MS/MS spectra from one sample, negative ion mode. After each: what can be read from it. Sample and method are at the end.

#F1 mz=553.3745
MZ 69.0345 INT 11 = C4H5O-
MZ 125.0971 INT 4 = C8H13O-
MZ 151.1128 INT 6 = C10H15O-
MZ 161.0971 INT 12 = C11H13O-
MZ 179.1077 INT 39 = C11H15O2-
MZ 197.1183 INT 95 = C11H17O3-
MZ 198.1215 INT 3
MZ 223.0983 INT 5 = C12H15O4-
MZ 241.1079 INT 17 = C12H17O5-
MZ 255.2329 INT 100 = C16H31O2-
MZ 256.2366 INT 5
MZ 297.1340 INT 8 = C15H21O6-
MZ 315.1447 INT 17 = C15H23O7-
MZ 553.3748 INT 85 = C31H53O8- precursor
Ion formula C31H53O8-; adduct and structure open. CE 27.5.

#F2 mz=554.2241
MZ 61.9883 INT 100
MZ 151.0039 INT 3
Not annotated. CE 27.5.

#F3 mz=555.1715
MZ 88.9881 INT 9 = C2HO4-
MZ 140.0115 INT 4
MZ 168.0066 INT 6
MZ 183.0297 INT 100 = C8H7O5-
MZ 209.0813 INT 7
MZ 371.1328 INT 4
Ion C25H31O14-, likely [M-H]- of C25H32O14; structure open. CE 27.5.

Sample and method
Species named by the depositors: Toxicodendron succedaneum
Mass spectrometer: Q Exactive
Dataset: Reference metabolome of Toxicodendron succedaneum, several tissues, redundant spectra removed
